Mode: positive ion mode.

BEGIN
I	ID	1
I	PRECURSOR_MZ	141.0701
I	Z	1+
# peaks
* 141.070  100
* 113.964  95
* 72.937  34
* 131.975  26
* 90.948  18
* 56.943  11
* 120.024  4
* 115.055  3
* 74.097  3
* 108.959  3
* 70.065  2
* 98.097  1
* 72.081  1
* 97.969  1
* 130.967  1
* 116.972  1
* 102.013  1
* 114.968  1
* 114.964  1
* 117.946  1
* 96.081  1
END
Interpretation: Unassigned. tR 202 s.

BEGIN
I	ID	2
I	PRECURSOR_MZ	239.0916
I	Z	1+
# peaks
* 193.087  100 <C11H13O3+ (loss of CH2O2)>
* 179.071  95 <C10H11O3+ (loss of C2H4O2)>
* 239.091  34 <C12H15O5+ precursor>
* 221.081  13 <C12H13O4+ (loss of H2O)>
* 180.074  12
* 194.090  10
* 123.081  6 <C8H11O+>
* 121.101  5 <C9H13+>
* 165.055  4
* 181.084  3
* 91.889  3
* 84.960  3
* 147.081  3
* 90.977  2
* 107.086  2
* 175.076  2
* 89.060  2
* 58.066  2
* 133.065  2
* 109.065  2
* 222.086  2
* 195.122  2
* 105.070  2
* 197.842  2
* 149.096  2
* 110.953  2
* 184.909  2
* 110.993  2
END
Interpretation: C12H15O5+; most likely C12H14O5 as [M+H]+. No structure assigned. Estimated probability 0.97. tR 207 s.
Chance of each structure for C12H14O5 [M+H]+: 3-carboxy-4-methyl-5-propylene-2-furanpropanoic acid, CC=Cc1oc(CCC(=O)O)c(C(=O)O)c1C (0.19); 3,4-dimethyl-5-carboxyethyl-2-furanacrylic acid, Cc1c(C=CC(=O)O)oc(CCC(=O)O)c1C (0.14); CC1=CC(=O)C(CC(=O)O)(CC(=O)O)C(C)=C1 (0.04); CC1=CC=C(C)C(CC(=O)O)(CC(=O)O)C1=O (0.03); none of these (0.60)

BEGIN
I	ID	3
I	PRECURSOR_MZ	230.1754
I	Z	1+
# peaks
* 212.165  100 <C12H22NO2+ (loss of H2O)>
* 195.139  30 <C12H19O2+ (loss of H2O + NH3)>
* 166.159  24 <C11H20N+ (loss of CH2O2 + H2O)>
* 149.133  23 <C11H17+ (loss of CH7NO3)>
* 137.097  15 <C9H13O+ (loss of C3H11NO2)>
* 177.128  15 <C12H17O+ (loss of 2 H2O + NH3)>
* 121.102  14 <C9H13+>
* 109.101  12 <C8H13+>
* 194.154  12 <C12H20NO+ (loss of 2 H2O)>
* 93.070  11 <C7H9+>
* 69.070  11 <C5H9+>
* 213.169  11
* 167.143  10 <C11H19O+ (loss of CH5NO2)>
* 95.086  9 <C7H11+>
* 83.086  9 <C6H11+>
* 184.170  8 <C11H22NO+ (loss of CH2O2)>
* 111.081  8 <C7H11O+>
* 139.076  7
* 97.065  7 <C6H9O+>
* 159.117  7 <C12H15+ (loss of H9NO3)>
* 208.956  6
* 107.086  6 <C8H11+>
* 213.149  5 <C12H21O3+ (loss of NH3)>
* 119.086  5 <C9H11+>
* 85.065  4 <C5H9O+>
* 60.081  4 <C3H10N+>
* 141.103  4
* 209.957  4
END
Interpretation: C12H24NO3+; most likely C12H23NO3 as [M+H]+. No structure assigned. Estimated probability 0.94. tR 212 s.
Chance of each structure for C12H23NO3 [M+H]+: 12-amino-12-oxododecanoic acid, NC(=O)CCCCCCCCCCC(=O)O (in silico) (0.21); none of these (0.79)

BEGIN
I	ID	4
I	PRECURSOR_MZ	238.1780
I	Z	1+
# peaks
* 123.081  100 <C8H11O+>
* 179.107  25
* 121.102  25 <C9H13+>
* 238.178  15 <C12H25NNaO2+ precursor>
* 86.097  15 <C5H12N+>
* 180.111  15
* 137.097  11 <C9H13O+>
* 193.087  11
* 101.060  10 <C5H9O2+>
* 126.128  9 <C8H16N+>
* 163.112  9
* 113.060  8 <C6H9O2+>
* 89.060  7
* 90.977  7
* 181.123  7
* 139.155  6
* 159.117  6
* 233.809  6
* 107.086  5 <C8H11+>
* 177.087  5
* 109.101  5 <C8H13+>
* 161.097  5
END
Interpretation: The ion is C12H25NNaO2+. Another ion of the same compound would help confirm this. Estimated probability 0.98. tR 215 s.

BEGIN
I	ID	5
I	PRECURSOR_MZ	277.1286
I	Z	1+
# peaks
* 157.050  100 <C7H9O4+>
* 133.050  15 <C5H9O4+>
* 129.019  11 <C5H5O4+>
* 158.053  9
* 105.018  7 <C3H5O4+>
* 80.948  6
* 139.003  4
* 115.039  4 <C5H7O3+>
* 203.092  3 <C9H15O5+ (loss of C3H6O2)>
* 157.013  2
* 185.045  2
* 87.008  1
* 90.977  1
* 171.139  1
* 149.024  1
* 167.035  1
* 123.081  1
END
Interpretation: [M+H]+ of Triethyl citrate (C12H20O7); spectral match. CCOC(=O)CC(O)(CC(=O)OCC)C(=O)OCC. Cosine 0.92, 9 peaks. tR 217 s.

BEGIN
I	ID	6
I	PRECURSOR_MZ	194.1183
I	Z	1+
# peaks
* 194.118  100 <C11H16NO2+ precursor>
* 135.044  55 <C8H7O2+ (loss of C3H9N)>
* 58.066  20 <C3H8N+>
* 137.097  12 <C9H13O+ (loss of C2H3NO)>
* 89.060  11
* 135.117  11 <C10H15+ (loss of CHNO2)>
* 130.017  9
* 149.962  8
* 172.978  7
* 131.951  7
* 170.973  7
* 149.060  6 <C9H9O2+ (loss of C2H7N)>
* 83.930  5
* 177.128  5
* 121.102  5 <C9H13+ (loss of C2H3NO2)>
* 125.965  5
* 107.086  4 <C8H11+ (loss of C3H5NO2)>
* 119.086  4 <C9H11+ (loss of C2H5NO2)>
* 140.952  4
* 109.959  3
* 163.039  3
* 109.101  3 <C8H13+ (loss of C3H3NO2)>
* 86.096  3 <C5H12N+>
* 111.081  3 <C7H11O+ (loss of C4H5NO)>
* 93.070  3 <C7H9+>
* 153.102  3
* 138.179  2
END
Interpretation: The ion is C11H16NO2+. Estimated probability 0.99. tR 218 s.
Chance of each structure: (3-carboxyphenyl)methyl-trimethylazanium, C[N+](C)(C)Cc1cccc(C(=O)O)c1 as [M]+ (0.22); (4-carboxyphenyl)methyl-trimethylazanium, C[N+](C)(C)Cc1ccc(C(=O)O)cc1 as [M]+ (0.17); 1,3-Benzodioxolylbutanamine, CCC(N)Cc1ccc2c(c1)OCO2 as [M+H]+ (0.11); C[N+](C)(C)CC(=O)c1ccc(O)cc1 as [M]+ (in silico) (0.03); none of these (0.47)

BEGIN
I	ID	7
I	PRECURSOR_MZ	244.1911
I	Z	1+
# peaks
* 226.180  100 <C13H24NO2+ (loss of H2O)>
* 180.175  36 <C12H22N+ (loss of CH2O2 + H2O)>
* 163.148  17 <C12H19+ (loss of CH7NO3)>
* 227.184  17
* 83.086  13 <C6H11+>
* 208.170  12 <C13H22NO+ (loss of 2 H2O)>
* 81.070  12 <C6H9+>
* 95.086  9 <C7H11+>
* 97.101  9 <C7H13+>
* 121.102  7 <C9H13+>
* 107.086  7 <C8H11+>
* 181.159  7 <C12H21O+ (loss of CH5NO2)>
* 173.133  5 <C13H17+ (loss of H9NO3)>
* 198.186  5 <C12H24NO+ (loss of CH2O2)>
* 55.055  5 <C4H7+>
* 67.055  5 <C5H7+>
* 181.178  5
* 69.070  4 <C5H9+>
* 124.113  3
* 97.065  3
* 93.070  3
* 164.152  3
* 111.081  3
* 135.117  3
* 114.092  3
* 100.076  3
* 125.097  3
* 79.054  3
END
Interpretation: C13H26NO3+; most likely C13H25NO3 as [M+H]+. No structure assigned. Likely class: Fatty Acyls. Estimated probability 0.98. tR 227 s.
Chance of each structure for C13H25NO3 [M+H]+: 13-amino-13-oxotridecanoic acid, NC(=O)CCCCCCCCCCCC(=O)O (in silico) (0.21); none of these (0.79)

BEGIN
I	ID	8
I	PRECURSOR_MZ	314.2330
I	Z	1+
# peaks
* 85.029  100 <C4H5O2+>
* 314.233  38 <C17H32NO4+ precursor>
* 60.081  13 <C3H10N+>
* 255.160  7 <C14H23O4+ (loss of C3H9N)>
* 135.117  4 <C10H15+>
* 86.032  4
* 153.128  3
* 69.070  3
* 97.065  2
* 90.977  2
* 91.890  2
* 144.102  2
* 95.086  2
* 99.044  1
* 119.988  1
* 71.097  1
* 156.897  1
* 252.112  1
* 96.122  1
* 207.075  1
* 222.022  1
* 93.070  1
* 74.946  1
END
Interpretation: [M+H]+ of CAR 10:1, C17H31NO4 (rule-based lipid annotation). tR 227 s.

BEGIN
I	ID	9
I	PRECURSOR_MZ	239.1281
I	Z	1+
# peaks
* 163.076  100 <C10H11O2+ (loss of C3H8O2)>
* 105.034  96 <C7H5O+>
* 164.079  11
* 59.050  9 <C3H7O+>
* 123.081  8 <C8H11O+>
* 106.037  5
* 89.060  4 <C4H9O2+>
* 109.102  4
* 90.977  3
* 70.943  2
* 153.858  2
* 58.066  2
* 147.069  2
* 78.056  2
* 90.070  2
END
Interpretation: C13H19O4+; most likely C13H18O4 as [M+H]+. No structure assigned. Estimated probability 0.97. tR 228 s.
Chance of each structure for C13H18O4 [M+H]+: 2-[2-(2-methoxyethoxy)ethoxy]-1-phenylethanone, COCCOCCOCC(=O)c1ccccc1 (0.14); 1-(2-hydroxypropoxy)propan-2-yl benzoate, CC(O)COCC(C)OC(=O)c1ccccc1 (0.09); none of these (0.77)

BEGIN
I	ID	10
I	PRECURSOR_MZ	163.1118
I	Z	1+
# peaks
* 107.049  100 <C7H7O+ (loss of C4H8)>
* 135.081  58 <C9H11O+ (loss of C2H4)>
* 163.112  43 <C11H15O+ precursor>
* 139.983  11
* 105.034  8 <C7H5O+ (loss of C4H10)>
* 136.085  7
* 108.053  7
* 89.060  6
* 140.030  5
* 100.024  5
* 57.070  3
* 55.055  3
* 116.967  3
* 105.070  2
* 72.045  2
* 92.932  2
* 85.863  2
END
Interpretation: The ion is C11H15O+. Estimated probability 1.00. tR 235 s.
Chance of each structure for C11H16O2 [M+H-H2O]+: 1-(4-ethoxyphenyl)propan-1-ol, CCOc1ccc(C(O)CC)cc1 (0.18); none of these (0.82)

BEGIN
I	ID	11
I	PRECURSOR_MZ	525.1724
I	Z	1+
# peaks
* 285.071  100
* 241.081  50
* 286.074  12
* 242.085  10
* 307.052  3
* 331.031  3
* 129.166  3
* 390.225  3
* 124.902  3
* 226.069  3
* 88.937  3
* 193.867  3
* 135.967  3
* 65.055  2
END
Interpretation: No annotation. tR 236 s.

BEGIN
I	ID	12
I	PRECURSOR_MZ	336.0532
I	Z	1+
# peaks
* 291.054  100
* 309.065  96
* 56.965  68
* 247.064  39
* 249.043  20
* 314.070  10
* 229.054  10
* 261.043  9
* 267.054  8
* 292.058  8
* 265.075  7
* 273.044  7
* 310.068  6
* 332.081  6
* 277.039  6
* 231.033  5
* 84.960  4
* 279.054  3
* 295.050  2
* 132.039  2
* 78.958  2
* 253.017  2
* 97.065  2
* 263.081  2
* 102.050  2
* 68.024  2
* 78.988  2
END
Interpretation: No annotation. tR 236 s.

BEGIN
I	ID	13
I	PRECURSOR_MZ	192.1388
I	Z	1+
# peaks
* 119.049  100 <C8H7O+ (loss of C4H11N)>
* 192.139  77 <C12H18NO+ precursor>
* 120.053  8
* 100.076  6 <C5H10NO+ (loss of C7H8)>
* 109.065  2
* 72.045  2
* 91.054  2
* 128.020  1
* 135.044  1
END
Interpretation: The ion is C12H18NO+. Estimated probability 1.00. tR 237 s.

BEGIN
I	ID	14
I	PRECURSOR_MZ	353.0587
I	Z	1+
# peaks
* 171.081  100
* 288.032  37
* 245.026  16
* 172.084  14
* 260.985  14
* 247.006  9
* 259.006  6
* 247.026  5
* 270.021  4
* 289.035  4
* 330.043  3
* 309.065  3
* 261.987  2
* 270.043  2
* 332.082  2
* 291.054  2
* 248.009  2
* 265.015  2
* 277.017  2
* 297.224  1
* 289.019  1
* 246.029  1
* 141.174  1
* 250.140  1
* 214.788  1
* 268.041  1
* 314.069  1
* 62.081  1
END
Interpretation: Not annotated. tR 237 s.

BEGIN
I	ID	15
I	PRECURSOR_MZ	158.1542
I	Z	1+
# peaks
* 158.154  100 <C9H20NO+ precursor>
* 102.092  35 <C5H12NO+ (loss of C4H8)>
* 125.003  9
* 106.992  8
* 57.070  8 <C4H9+>
* 113.964  6
* 97.008  4
* 128.951  4
* 131.975  3
* 90.977  3
* 55.935  2
* 135.946  2
* 103.095  2
* 78.997  2
* 146.962  1
* 72.937  1
* 116.107  1
* 72.081  1
* 149.985  1
* 90.948  1
* 115.980  1
* 98.097  1
* 88.969  1
* 107.951  1
* 69.070  1
* 114.091  1
* 111.969  1
* 125.961  1
END
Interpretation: The ion is C9H20NO+. Estimated probability 1.00. tR 243 s.

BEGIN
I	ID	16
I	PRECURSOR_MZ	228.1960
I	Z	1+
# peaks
* 95.086  100 <C7H11+>
* 175.148  72 <C13H19+ (loss of 2 H2O + NH3)>
* 109.101  69 <C8H13+>
* 83.086  48 <C6H11+>
* 81.070  47 <C6H9+>
* 97.101  34 <C7H13+>
* 67.055  32 <C5H7+>
* 193.159  31 <C13H21O+ (loss of H2O + NH3)>
* 69.070  25 <C5H9+>
* 119.086  24 <C9H11+>
* 133.102  21 <C10H13+ (loss of C3H13NO2)>
* 55.055  19 <C4H7+>
* 93.070  14 <C7H9+>
* 228.196  14 <C13H26NO2+ precursor>
* 137.097  13
* 147.117  12 <C11H15+ (loss of C2H11NO2)>
* 151.148  11 <C11H19+ (loss of C2H7NO2)>
* 111.081  11 <C7H11O+>
* 97.065  10 <C6H9O+>
* 96.089  10
* 135.117  9 <C10H15+ (loss of C3H11NO2)>
* 211.170  9 <C13H23O2+ (loss of NH3)>
* 176.152  9
* 149.133  8 <C11H17+ (loss of C2H9NO2)>
* 123.081  8 <C8H11O+>
* 107.086  8 <C8H11+>
* 110.105  8
* 85.065  8 <C5H9O+>
END
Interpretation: The ion is C13H26NO2+. Estimated probability 1.00. tR 249 s.

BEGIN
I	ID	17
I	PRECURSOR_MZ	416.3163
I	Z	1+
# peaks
* 76.040  100 <C2H6NO2+>
* 416.316  24 <C26H42NO3+ precursor>
* 323.273  23 <C24H35+ (loss of C2H7NO3)>
* 85.065  19 <C5H9O+>
* 107.086  13 <C8H11+>
* 341.284  11 <C24H37O+ (loss of C2H5NO2)>
* 81.070  11 <C6H9+>
* 147.117  10 <C11H15+>
* 213.164  9 <C16H21+>
* 95.086  9 <C7H11+>
* 135.117  8 <C10H15+>
* 119.086  8 <C9H11+>
* 161.133  7 <C12H17+>
* 121.102  7 <C9H13+>
* 215.180  7 <C16H23+>
* 71.086  6 <C5H11+>
* 185.133  6 <C14H17+>
* 187.148  6 <C14H19+>
* 241.196  6 <C18H25+>
* 324.277  6
* 229.196  6 <C17H25+>
* 105.070  6 <C8H9+>
* 133.101  5 <C10H13+>
* 123.117  5 <C9H15+>
* 109.102  5 <C8H13+>
* 149.133  4 <C11H17+>
* 379.402  4
* 227.179  4
END
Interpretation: The ion is C26H42NO3+. Estimated probability 1.00. tR 255 s.

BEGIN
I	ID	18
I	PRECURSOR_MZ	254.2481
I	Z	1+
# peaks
* 254.248  100 <C16H32NO+ precursor>
* 83.086  22 <C6H11+>
* 212.238  20 <C14H30N+ (loss of C2H2O)>
* 69.070  20 <C5H9+>
* 137.097  18 <C9H13O+>
* 237.185  16
* 95.086  15 <C7H11+>
* 109.101  13 <C8H13+>
* 97.101  13 <C7H13+>
* 91.890  12
* 100.076  11 <C5H10NO+>
* 81.070  11 <C6H9+>
* 135.117  11 <C10H15+>
* 60.045  10 <C2H6NO+>
* 57.070  10 <C4H9+>
* 97.065  9 <C6H9O+>
* 111.117  9 <C8H15+>
* 67.055  9 <C5H7+>
* 55.055  9 <C4H7+>
* 123.081  9 <C8H11O+>
* 239.150  8
* 244.895  8
* 89.060  8
* 100.112  7 <C6H14N+>
* 124.046  7
* 127.863  7
* 121.101  6 <C9H13+>
* 239.725  6
END
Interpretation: The ion is C16H32NO+. Estimated probability 0.99. tR 260 s.

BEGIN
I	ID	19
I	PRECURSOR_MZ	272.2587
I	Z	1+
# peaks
* 254.248  100 <C16H32NO+ (loss of H2O)>
* 272.259  35 <C16H34NO2+ precursor>
* 255.251  21
* 100.076  16 <C5H10NO+>
* 254.212  11
* 86.060  8 <C4H8NO+>
* 90.977  5
* 88.076  4
* 106.086  3
* 256.264  3
* 109.101  2
* 57.070  2
* 118.087  2
* 121.102  2
* 71.086  2
* 70.065  2
* 102.091  2
* 212.237  2
* 208.206  1
* 255.215  1
* 58.066  1
* 255.231  1
* 237.185  1
* 81.070  1
* 83.086  1
* 85.101  1
* 236.201  1
END
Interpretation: C16H34NO2+; most likely C16H33NO2 as [M+H]+. No structure assigned. Estimated probability 0.79. tR 260 s.
Chance of each structure for C16H33NO2 [M+H]+: CCCCCCCCCCCCN1CCOC(O)C1 (in silico) (0.11); none of these (0.89)

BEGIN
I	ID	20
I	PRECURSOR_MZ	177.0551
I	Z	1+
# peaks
* 149.024  100 <C8H5O3+ (loss of C2H4)>
* 119.049  14 <C8H7O+ (loss of C2H2O2)>
* 88.022  9
* 58.066  7
* 150.027  6
* 91.054  5 <C7H7+ (loss of C3H2O3)>
* 128.951  3
* 146.962  2
* 121.029  2
* 95.945  2
* 63.070  2
* 54.036  2
* 51.075  2
* 66.960  2
END
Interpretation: The ion is C10H9O3+. Possibly formed in the source. Estimated probability 0.97. tR 265 s.

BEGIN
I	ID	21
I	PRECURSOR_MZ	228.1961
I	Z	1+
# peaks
* 95.086  100 <C7H11+>
* 109.101  71 <C8H13+>
* 175.148  67 <C13H19+ (loss of 2 H2O + NH3)>
* 81.070  49 <C6H9+>
* 83.086  38 <C6H11+>
* 67.055  30 <C5H7+>
* 97.101  29 <C7H13+>
* 193.159  25 <C13H21O+ (loss of H2O + NH3)>
* 119.086  22 <C9H11+>
* 133.102  21 <C10H13+ (loss of C3H13NO2)>
* 55.055  20 <C4H7+>
* 69.070  17 <C5H9+>
* 93.070  13 <C7H9+>
* 107.086  12 <C8H11+>
* 137.096  12
* 123.117  11 <C9H15+>
* 147.117  11 <C11H15+ (loss of C2H11NO2)>
* 211.170  11 <C13H23O2+ (loss of NH3)>
* 105.070  11 <C8H9+>
* 111.081  11 <C7H11O+>
* 228.196  11 <C13H26NO2+ precursor>
* 97.065  10 <C6H9O+>
* 151.148  9 <C11H19+ (loss of C2H7NO2)>
* 176.152  8
* 163.965  8
* 90.977  7
* 96.089  7
* 109.065  6 <C7H9O+>
END
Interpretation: The ion is C13H26NO2+. Estimated probability 1.00. tR 273 s.

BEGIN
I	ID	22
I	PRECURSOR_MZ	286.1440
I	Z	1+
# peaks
* 201.055  100 <C12H9O3+ (loss of C5H11N)>
* 286.144  80 <C17H20NO3+ precursor>
* 135.044  16 <C8H7O2+>
* 202.059  13
* 112.076  6 <C6H10NO+>
* 143.049  5 <C10H7O+>
* 171.044  4 <C11H7O2+>
* 173.060  4 <C11H9O2+>
* 86.097  3 <C5H12N+>
* 69.070  3
* 84.081  3 <C5H10N+ tetrahydropyridinium (piperidine type)>
* 115.054  3 <C9H7+>
* 151.100  2
* 136.048  1
END
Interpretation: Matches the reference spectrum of Piperine. Formula C17H19NO3, ion [M+H]+, structure O=C(C=CC=Cc1ccc2c(c1)OCO2)N1CCCCC1. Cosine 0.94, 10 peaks. tR 276 s.
